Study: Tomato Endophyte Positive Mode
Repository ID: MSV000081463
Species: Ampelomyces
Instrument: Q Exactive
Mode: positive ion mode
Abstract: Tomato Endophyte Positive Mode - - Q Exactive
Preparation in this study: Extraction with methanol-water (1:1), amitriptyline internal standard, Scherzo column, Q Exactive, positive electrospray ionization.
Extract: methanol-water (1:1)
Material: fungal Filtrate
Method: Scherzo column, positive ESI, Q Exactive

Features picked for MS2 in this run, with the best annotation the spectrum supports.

Scan(Title="F1", Pepmass=286.1393, Charge="1+", RtS=496, masses=[85.040, 86.097, 113.035, 113.107, 141.102, 169.097, 211.108, 286.140], heights=[21, 9, 19, 18, 52, 37, 100, 4], annotation=["C3H5N2O+", "C5H12N+", "C4H5N2O2+", "C6H13N2+", "C7H13N2O+", "C8H13N2O2+", "C10H15N2O3+ (loss of C2H5NO2)", "precursor"])
Likely formula C12H19N3O5 ([M+H]+, ion C12H20N3O5+). (p = 0.99).
Ranked candidates for C12H19N3O5 [M+H]+: CC(C)CC1NC(=O)C(CC(=O)NCC(=O)O)NC1=O (in silico), p=20% | none of these, p=80%

Scan(Title="F2", Pepmass=227.1389, Charge="1+", RtS=505, masses=[70.065, 75.026, 84.045, 86.060, 86.097, 96.044, 114.055, 123.080, 153.139, 181.134, 199.087, 199.144, 227.139], heights=[7, 4, 4, 19, 100, 4, 21, 6, 16, 36, 5, 3, 75], annotation=["C4H8N+", "", "", "C4H8NO+", "C5H12N+", "", "C5H8NO2+", "C8H11O+", "C9H17N2+ (loss of C2H2O3)", "C10H17N2O+ (loss of CH2O2)", "", "", "precursor"])
Likely formula C11H18N2O3 ([M+H]+, ion C11H19N2O3+). (p = 0.95).
Ranked candidates for C11H18N2O3 [M+H]+: CC(C)CC1NC(=O)C2C(O)CCN2C1=O, p=27% | cyclo(L-Leu-L-4-Hyp), CC(C)CC1NC(=O)C2CC(O)CN2C1=O, p=12% | cyclo(2-Hydroxy-Pro-Leu), CC(C)CC1NC(=O)C2(O)CCCN2C1=O, p=9% | CCC(C)C1NC(=O)C2C(O)CCN2C1=O, p=6% | CC(C)CC1N=C(O)C2CCC(O)N2C1=O, p=6% | none of these, p=40%

Scan(Title="F3", Pepmass=514.2116, Charge="1+", RtS=505, masses=[79.054, 100.039, 106.065, 118.065, 128.053, 130.068, 146.061, 147.092, 151.087, 160.043, 163.087, 174.058, 175.087, 189.069, 190.098, 191.084, 222.092, 278.130, 279.114, 306.124, 307.110, 324.137, 381.159, 514.212], heights=[3, 4, 100, 4, 18, 3, 4, 7, 4, 5, 6, 36, 9, 4, 5, 19, 4, 4, 6, 3, 10, 37, 6, 14], annotation=["", "C4H6NO2+", "C7H8N+", "C8H8N+", "C6H10NS+", "", "", "C9H11N2+", "", "C6H10NO2S+", "C9H11N2O+", "C7H12NO2S+", "C10H11N2O+", "", "C10H12N3O+", "C7H15N2O2S+", "", "", "", "", "C15H19N2O3S+", "", "C17H25N4O4S+", "precursor"])
Likely formula C25H31N5O5S ([M+H]+, ion C25H32N5O5S+). (p = 0.91).
Ranked candidates for C25H31N5O5S [M+H]+: CC1(C)SC(CNC(=O)C(NC(=O)CNC(=O)C(N)c2ccccc2)c2ccccc2)NC1C(=O)O (in silico), p=11% | none of these, p=89%

Scan(Title="F4", Pepmass=195.1128, Charge="1+", RtS=515, masses=[97.028, 123.092, 135.044, 136.047, 149.107, 177.055, 177.102, 180.042, 195.112], heights=[5, 16, 3, 7, 100, 3, 36, 5, 35], annotation=["C5H5O2+ (loss of C5H10N2)", "C7H11N2+ (loss of C3H4O2)", "", "", "C9H13N2+ (loss of CH2O2)", "", "C10H13N2O+ (loss of H2O)", "", "precursor"])
The ion is C10H15N2O2+. (p = 0.97)

Scan(Title="F5", Pepmass=578.4054, Charge="1+", RtS=516, masses=[70.065, 73.029, 79.054, 81.070, 85.028, 91.039, 93.070, 95.085, 97.029, 105.070, 106.065, 107.086, 109.101, 114.038, 114.091, 119.086, 121.101, 124.112, 126.128, 127.039, 131.086, 133.101, 135.117, 145.050, 145.101, 147.117, 159.117, 160.042, 161.133, 163.108, 173.133, 199.148, 255.211, 273.222, 560.395, 578.405], heights=[5, 2, 1, 2, 4, 4, 1, 1, 3, 3, 1, 3, 1, 1, 3, 2, 2, 4, 4, 1, 1, 2, 2, 1, 3, 6, 5, 2, 16, 1, 3, 1, 12, 1, 10, 100], annotation=["C4H8N+", "C3H5O2+", "C6H7+", "C6H9+", "C4H5O2+", "C3H7O3+", "C7H9+", "C7H11+", "C5H5O2+", "C8H9+", "C7H8N+", "C8H11+", "C8H13+", "", "C6H12NO+", "C9H11+", "C9H13+", "C8H14N+", "C8H16N+", "C6H7O3+", "C10H11+", "C10H13+", "C10H15+", "C6H9O4+", "C11H13+", "C11H15+", "C12H15+", "", "C12H17+", "", "C13H17+", "C15H19+", "C19H27+", "C19H29O+", "C33H54NO6+ (loss of H2O)", "precursor"])
The ion is C33H56NO7+. Likely class: Steroids and steroid derivatives. (p = 1.00)

Scan(Title="F6", Pepmass=699.2257, Charge="1+", RtS=518, masses=[106.065, 114.037, 118.065, 146.060, 160.043, 163.087, 173.071, 174.055, 191.082, 192.048, 201.066, 324.135, 333.090, 350.117, 381.156], heights=[100, 4, 4, 4, 11, 6, 4, 6, 4, 3, 5, 3, 7, 10, 3], annotation=["C7H8N+", "", "C8H8N+", "", "C6H10NO2S+", "C9H11N2O+", "C10H9N2O+", "C10H8NO2+", "C10H11N2O2+", "", "", "", "", "", ""])
Likely formula C32H38N6O8S2 ([M+H]+, ion C32H39N6O8S2+). (p = 0.88).
Ranked candidates: CC1(C)SC(C(NC(=O)C(N)c2ccccc2)C(=O)NC(C(=O)NC2C(=O)N3C2SC(C)(C)C3C(=O)O)c2ccccc2)NC1C(=O)O as [M+H]+, p=47% | Ampicillin, CC1(C)SC2C(NC(=O)C(N)c3ccccc3)C(=O)N2C1C(=O)O as [2M+H]+, p=20% | none of these, p=33%

Scan(Title="F7", Pepmass=355.1024, Charge="1+", RtS=519, masses=[117.034, 135.044, 145.029, 163.039], heights=[4, 12, 10, 100], annotation=["C8H5O+", "C8H7O2+", "C9H5O2+", "C9H7O3+"])
[M+H]+ of Chlorogenic Acid (C16H18O9); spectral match. C(=O)(O)C1(O)CC(O)C(O)C(OC(=O)C=Cc2ccc(O)c(O)c2)C1 Alternative with the same formula: Cryptochlorogenic acid (O=C(C=Cc1ccc(O)c(O)c1)OC1C(O)CC(O)(C(=O)O)CC1O).

Scan(Title="F8", Pepmass=243.1338, Charge="1+", RtS=523, masses=[84.045, 86.097, 129.066, 132.102, 141.066, 197.129, 243.134], heights=[77, 100, 7, 52, 5, 46, 10], annotation=["C4H6NO+", "C5H12N+", "C5H9N2O2+", "C6H14NO2+", "C6H9N2O2+", "C10H17N2O2+ (loss of CH2O2)", "precursor"])
Likely formula C11H18N2O4 ([M+H]+, ion C11H19N2O4+). (p = 0.83).
Ranked candidates for C11H18N2O4 [M+H]+: 3-(5-butan-2-yl-3,6-dioxopiperazin-2-yl)propanoic acid, CCC(C)C1NC(=O)C(CCC(=O)O)NC1=O, p=4% | PyroglutamylIsoleucine, CCC(C)C(NC(=O)C1CCC(=O)N1)C(=O)O, p=4% | Pyroglutamylleucine, CC(C)CC(NC(=O)C1CCC(=O)N1)C(=O)O, p=4% | none of these, p=88%

Scan(Title="F9", Pepmass=174.1124, Charge="1+", RtS=531, masses=[82.065, 86.097, 87.044, 110.060, 114.037, 128.053, 128.071, 128.107, 132.102, 138.055, 146.060, 174.113], heights=[4, 100, 5, 4, 12, 8, 3, 14, 19, 5, 5, 3], annotation=["C5H8N+ (loss of C3H8O3)", "C5H12N+ (loss of C3H4O3)", "C4H7O2+ (loss of C4H9NO)", "C6H8NO+ (loss of C2H8O2)", "", "", "", "C7H14NO+ (loss of CH2O2)", "C6H14NO2+ (loss of C2H2O)", "", "", "precursor"])
Likely formula C8H15NO3 ([M+H]+, ion C8H16NO3+). (p = 0.96).
Ranked candidates for C8H15NO3 [M+H]+: N-acetyl-l-leucine, CC(=O)NC(CC(C)C)C(=O)O, p=48% | N-Acetyl-allo-isoleucine, CCC(C)C(NC(C)=O)C(=O)O, p=6% | none of these, p=46%

Scan(Title="F10", Pepmass=188.1280, Charge="1+", RtS=533, masses=[72.045, 85.065, 86.060, 90.055, 96.081, 104.071, 114.091, 118.065, 144.081, 146.060, 152.071, 156.102, 188.128], heights=[6, 25, 4, 5, 4, 100, 6, 7, 3, 14, 6, 32, 4], annotation=["C3H6NO+", "C5H9O+", "C4H8NO+", "C3H8NO2+ (loss of C6H10O)", "", "C4H10NO2+ (loss of C5H8O)", "C6H12NO+ (loss of C3H6O2)", "C8H8N+ (loss of CH10O3)", "", "", "", "C8H14NO2+ (loss of CH4O)", "precursor"])
Likely formula C9H17NO3 ([M+H]+, ion C9H18NO3+). (p = 0.98)

Scan(Title="F11", Pepmass=514.2117, Charge="1+", RtS=534, masses=[79.054, 100.039, 106.065, 118.065, 128.053, 134.060, 146.061, 147.092, 151.087, 160.043, 163.087, 174.058, 175.087, 189.069, 190.098, 191.085, 222.092, 278.131, 279.114, 306.124, 307.110, 324.137, 381.159, 514.212], heights=[4, 4, 100, 5, 18, 4, 4, 7, 5, 5, 6, 35, 9, 4, 5, 19, 4, 3, 7, 3, 11, 36, 7, 12], annotation=["", "", "C7H8N+", "C8H8N+", "C6H10NS+", "", "", "C9H11N2+", "C8H11N2O+", "C6H10NO2S+", "C9H11N2O+", "C7H12NO2S+", "C10H11N2O+", "", "C10H12N3O+", "", "C15H12NO+", "", "", "", "C15H19N2O3S+", "", "C17H25N4O4S+", "precursor"])
Likely formula C25H31N5O5S ([M+H]+, ion C25H32N5O5S+). (p = 0.91).
Ranked candidates for C25H31N5O5S [M+H]+: CC1(C)SC(CNC(=O)C(NC(=O)CNC(=O)C(N)c2ccccc2)c2ccccc2)NC1C(=O)O (in silico), p=11% | none of these, p=89%

Scan(Title="F12", Pepmass=278.1898, Charge="1+", RtS=542, masses=[84.081, 91.054, 105.070, 115.054, 117.070, 129.070, 141.070, 155.086, 178.078, 179.086, 191.086, 192.093, 193.101, 203.085, 204.093, 205.101, 218.109, 233.133, 278.190], heights=[10, 40, 34, 2, 31, 4, 2, 10, 4, 5, 19, 1, 2, 3, 3, 10, 11, 39, 100], annotation=["C5H10N+", "C7H7+ benzyl/tropylium", "C8H9+", "C9H7+", "C9H9+", "C10H9+", "C11H9+", "C12H11+", "C14H10+•", "C14H11+ (loss of C6H13N)", "C15H11+ (loss of C5H13N)", "", "C15H13+ (loss of C5H11N)", "", "", "C16H13+ (*C=C1c2ccccc2CCc2ccccc21)", "C17H14+•", "C18H17+ (loss of C2H7N)", "precursor"])
[M+H]+ of Amitriptyline (C20H23N); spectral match. CN(C)CCC=C1c2ccccc2CCc2ccccc21 Isomers are not excluded.

Scan(Title="F13", Pepmass=233.1324, Charge="1+", RtS=542, masses=[73.065, 91.054, 105.070, 117.070, 120.081, 129.070, 141.070, 145.101, 155.086, 175.113, 178.078, 185.081, 191.085, 203.085, 204.094, 205.050, 205.102, 217.102, 218.109, 233.133], heights=[2, 45, 24, 18, 6, 3, 2, 1, 9, 1, 5, 1, 17, 5, 7, 2, 14, 1, 19, 100], annotation=["", "C7H7+", "C8H9+", "C9H9+", "", "C10H9+", "C11H9+ (loss of C7H8)", "", "C12H11+ (loss of C6H6)", "", "C14H10+•", "", "C15H11+ (loss of C3H6)", "C16H11+ (loss of C2H6)", "C16H12+•", "", "C16H13+ (loss of C2H4)", "", "C17H14+•", "precursor"])
Level 4: C18H17+. May be an in-source fragment of F12.

Scan(Title="F14", Pepmass=197.1172, Charge="1+", RtS=544, masses=[79.054, 81.070, 91.054, 93.070, 95.049, 105.070, 107.086, 109.065, 109.101, 119.086, 121.065, 123.044, 123.117, 133.101, 135.117, 137.060, 137.096, 151.039, 151.112, 161.096, 179.034, 179.107, 197.117], heights=[3, 3, 9, 17, 6, 17, 56, 5, 5, 7, 5, 3, 3, 60, 58, 3, 5, 5, 5, 35, 4, 100, 72], annotation=["C6H7+", "C6H9+", "C7H7+", "C7H9+", "C6H7O+", "C8H9+ (loss of C3H8O3)", "C8H11+ (loss of C3H6O3)", "C7H9O+ (loss of C4H8O2)", "C8H13+ (loss of C3H4O3)", "C9H11+ (loss of C2H6O3)", "C8H9O+ (loss of C3H8O2)", "C7H7O2+ (loss of C4H10O)", "C9H15+ (loss of C2H2O3)", "C10H13+ (loss of CH2O2 + H2O)", "C10H15+ (loss of CH2O3)", "C8H9O2+ (loss of C3H8O)", "C9H13O+ (loss of C2H4O2)", "", "C10H15O+ (loss of CH2O2)", "C11H13O+ (loss of 2 H2O)", "", "C11H15O2+ (loss of H2O)", "precursor"])
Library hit: Loliolide; C11H16O3; [M+H]+; CC1(C)CC(O)CC2(C)OC(=O)C=C12. No standard was run, so an isomer is possible.

Scan(Title="F15", Pepmass=243.0876, Charge="1+", RtS=546, masses=[84.045, 86.097, 132.102, 133.101, 145.076, 170.071, 172.087, 174.103, 190.097, 197.129, 198.066, 200.082, 216.077, 218.093, 243.088], heights=[3, 5, 2, 1, 2, 2, 31, 2, 1, 2, 6, 2, 26, 3, 100], annotation=["", "", "", "", "C9H9N2+ (loss of C3H2N2O2)", "C10H8N3+ (loss of C2H3NO2)", "C10H10N3+ (loss of C2HNO2)", "", "", "", "C11H8N3O+ (loss of CH3NO)", "C11H10N3O+ (loss of HNCO)", "C11H10N3O2+ (loss of HCN)", "", "precursor"])
[M+H]+, C12H10N4O2, Oc1nc(O)nc2nc3cc(C)c(C)cc3nc12, lumichrome [level 2]

Scan(Title="F16", Pepmass=275.2002, Charge="1+", RtS=560, masses=[79.054, 81.070, 83.086, 91.054, 93.070, 95.086, 105.070, 107.085, 109.101, 117.070, 119.086, 121.101, 129.070, 131.086, 133.101, 135.081, 135.117, 145.101, 147.117, 149.096, 157.101, 159.117, 161.097, 161.133, 171.117, 173.133, 175.112, 175.148, 179.107, 183.117, 193.123, 207.138, 215.180, 239.179, 257.190, 275.200], heights=[15, 13, 3, 19, 21, 15, 16, 12, 7, 6, 23, 36, 4, 12, 24, 5, 7, 10, 25, 6, 7, 7, 5, 13, 7, 7, 7, 5, 7, 4, 9, 3, 5, 11, 13, 100], annotation=["C6H7+", "C6H9+", "C6H11+", "C7H7+", "C7H9+", "C7H11+", "C8H9+", "C8H11+", "C8H13+", "C9H9+", "C9H11+", "C9H13+", "C10H9+", "C10H11+", "C10H13+", "C9H11O+", "C10H15+", "C11H13+", "C11H15+", "C10H13O+", "C12H13+", "C12H15+", "C11H13O+", "C12H17+", "C13H15+", "C13H17+", "C12H15O+", "C13H19+", "C11H15O2+ (loss of C7H12)", "", "C12H17O2+ (loss of C6H10)", "C13H19O2+ (loss of C5H8)", "C16H23+ (loss of C2H4O2)", "C18H23+ (loss of 2 H2O)", "C18H25O+ (loss of H2O)", "precursor"])
The ion is C18H27O2+. (p = 1.00)

Scan(Title="F17", Pepmass=293.2106, Charge="1+", RtS=560, masses=[71.049, 79.054, 81.070, 85.065, 91.054, 93.070, 95.086, 97.065, 105.070, 107.086, 109.101, 117.070, 119.086, 121.101, 129.070, 131.086, 133.101, 135.081, 135.117, 145.101, 147.044, 147.117, 157.101, 159.117, 161.133, 171.117, 173.133, 175.112, 183.117, 193.122, 233.190, 239.180, 249.076, 257.190, 275.200, 293.211], heights=[32, 47, 70, 37, 71, 77, 50, 24, 62, 43, 21, 21, 59, 68, 18, 52, 73, 18, 21, 44, 16, 60, 27, 34, 29, 36, 30, 22, 20, 21, 30, 40, 36, 43, 100, 78], annotation=["C4H7O+", "C6H7+", "C6H9+", "C5H9O+", "C7H7+", "C7H9+", "C7H11+", "C6H9O+", "C8H9+", "C8H11+", "C8H13+", "C9H9+", "C9H11+", "C9H13+", "C10H9+", "C10H11+", "C10H13+", "C9H11O+", "C10H15+", "C11H13+", "C9H7O2+", "C11H15+", "C12H13+", "C12H15+", "C12H17+", "", "C13H17+", "C12H15O+", "", "C12H17O2+", "C16H25O+ (loss of C2H4O2)", "C18H23+ (loss of 3 H2O)", "", "C18H25O+ (loss of 2 H2O)", "C18H27O2+ (loss of H2O)", "precursor"])
The ion is C18H29O3+. (p = 1.00)

Scan(Title="F18", Pepmass=311.2210, Charge="1+", RtS=561, masses=[71.050, 79.054, 81.070, 85.065, 91.054, 93.070, 95.086, 97.065, 105.070, 107.086, 109.065, 109.102, 111.081, 119.086, 121.101, 123.042, 123.080, 123.117, 130.065, 131.085, 133.101, 135.081, 135.117, 137.097, 145.101, 147.117, 159.117, 171.116, 175.112, 181.084, 195.100, 237.109, 253.142, 275.200, 293.210, 311.220], heights=[32, 70, 100, 39, 61, 68, 69, 45, 55, 46, 27, 17, 18, 58, 72, 70, 37, 31, 52, 33, 54, 27, 28, 15, 38, 42, 28, 16, 16, 28, 24, 62, 37, 39, 27, 18], annotation=["C4H7O+", "C6H7+", "C6H9+", "C5H9O+", "C7H7+", "C7H9+", "C7H11+", "C6H9O+", "C8H9+", "C8H11+", "C7H9O+", "C8H13+", "C7H11O+", "C9H11+", "C9H13+", "", "C8H11O+", "C9H15+", "", "C10H11+", "C10H13+", "C9H11O+", "C10H15+", "C9H13O+", "C11H13+", "C11H15+", "C12H15+", "C13H15+", "", "", "", "", "", "C18H27O2+ (loss of 2 H2O)", "", "precursor"])
The ion is C18H31O4+. (p = 0.98)
